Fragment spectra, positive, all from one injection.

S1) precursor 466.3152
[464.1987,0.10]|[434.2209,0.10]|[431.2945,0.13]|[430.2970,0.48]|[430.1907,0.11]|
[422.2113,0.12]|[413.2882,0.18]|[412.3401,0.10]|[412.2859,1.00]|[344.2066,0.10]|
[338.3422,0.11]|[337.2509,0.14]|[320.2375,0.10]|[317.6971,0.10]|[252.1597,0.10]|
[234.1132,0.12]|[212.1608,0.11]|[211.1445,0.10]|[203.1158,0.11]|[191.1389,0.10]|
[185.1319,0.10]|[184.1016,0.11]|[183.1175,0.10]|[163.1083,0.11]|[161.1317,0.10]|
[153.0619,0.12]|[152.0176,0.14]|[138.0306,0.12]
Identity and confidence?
Ion formula C26H44NO6+; adduct and structure open. RT = 3.1 min.
Fragment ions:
m/z 152.0176 C3H6NO6+
m/z 161.1317 C12H17+
m/z 183.1175 C14H15+
m/z 185.1319 C14H17+
m/z 234.1132 C13H16NO3+
m/z 252.1597 C14H22NO3+
m/z 320.2375 C23H30N+
m/z 337.2509 C24H33O+
m/z 344.2066 C17H30NO6+
m/z 412.2859 C26H38NO3+ loss of 3 H2O
m/z 430.2970 C26H40NO4+ loss of 2 H2O
Ranked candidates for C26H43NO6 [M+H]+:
15% glycohyocholic acid, CC(CCC(=O)NCC(=O)O)C1CCC2C3C(O)C(O)C4CC(O)CCC4(C)C3CCC12C
85% other

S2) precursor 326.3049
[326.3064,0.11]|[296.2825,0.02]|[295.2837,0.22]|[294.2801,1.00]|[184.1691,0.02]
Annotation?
Ion C20H40NO2+, likely [M+H]+ of C20H39NO2; structure open. RT = 7.4 min.
Fragment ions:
m/z 294.2801 C19H36NO+ loss of CH4O
m/z 326.3064 C20H40NO2+ (precursor)

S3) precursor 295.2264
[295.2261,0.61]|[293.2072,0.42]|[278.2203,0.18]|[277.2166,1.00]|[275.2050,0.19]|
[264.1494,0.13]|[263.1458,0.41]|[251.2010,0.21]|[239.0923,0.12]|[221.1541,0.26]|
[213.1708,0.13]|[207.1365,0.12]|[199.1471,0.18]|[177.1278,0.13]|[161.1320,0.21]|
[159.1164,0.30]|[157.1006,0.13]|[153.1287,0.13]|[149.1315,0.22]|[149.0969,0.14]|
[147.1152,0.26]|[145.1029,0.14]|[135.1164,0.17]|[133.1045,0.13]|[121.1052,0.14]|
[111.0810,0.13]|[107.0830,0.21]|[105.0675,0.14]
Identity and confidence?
Ion formula C18H31O3+; adduct and structure open. RT = 6.3 min.
Fragment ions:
m/z 111.0810 C7H11O+
m/z 135.1164 C10H15+
m/z 145.1029 C11H13+
m/z 147.1152 C11H15+
m/z 149.0969 C10H13O+
m/z 149.1315 C11H17+
m/z 153.1287 C10H17O+
m/z 157.1006 C12H13+
m/z 159.1164 C12H15+
m/z 161.1320 C12H17+
m/z 177.1278 C12H17O+
m/z 199.1471 C15H19+ loss of C3H12O3
m/z 207.1365 C13H19O2+ loss of C5H12O
m/z 221.1541 C14H21O2+ loss of C4H10O
m/z 251.2010 C16H27O2+ loss of C2H4O
m/z 277.2166 C18H29O2+ loss of H2O
m/z 295.2261 C18H31O3+ (precursor)

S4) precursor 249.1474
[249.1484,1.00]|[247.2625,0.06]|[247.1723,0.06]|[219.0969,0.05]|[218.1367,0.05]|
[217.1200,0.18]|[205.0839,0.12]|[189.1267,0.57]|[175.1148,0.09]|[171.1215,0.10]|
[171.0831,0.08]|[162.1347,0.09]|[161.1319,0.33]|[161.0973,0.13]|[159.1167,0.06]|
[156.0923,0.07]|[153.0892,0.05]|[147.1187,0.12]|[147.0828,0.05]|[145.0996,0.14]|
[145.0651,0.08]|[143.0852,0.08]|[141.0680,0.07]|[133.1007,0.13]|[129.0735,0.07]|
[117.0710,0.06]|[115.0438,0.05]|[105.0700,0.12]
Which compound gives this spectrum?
Ion formula C15H21O3+; adduct and structure open. RT = 4.2 min.
Fragment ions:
m/z 105.0700 C8H9+
m/z 117.0710 C9H9+
m/z 133.1007 C10H13+
m/z 143.0852 C11H11+
m/z 145.0651 C10H9O+
m/z 145.0996 C11H13+
m/z 153.0892 C9H13O2+ loss of C6H8O
m/z 159.1167 C12H15+ loss of C3H6O3
m/z 161.0973 C11H13O+ loss of C4H8O2
m/z 161.1319 C12H17+ loss of C3H4O3
m/z 189.1267 C13H17O+ loss of C2H4O2
m/z 205.0839 C12H13O3+ loss of C3H8
m/z 217.1200 C14H17O2+ loss of CH4O
m/z 249.1484 C15H21O3+ (precursor)

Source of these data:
Organism or sample type: Cyanobacteria
Mass spectrometer: maXis
Preparation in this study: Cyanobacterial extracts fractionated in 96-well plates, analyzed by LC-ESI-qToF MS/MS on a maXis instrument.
Method: LC-ESI-qToF MS/MS, maXis
Title: Cyanobacteria
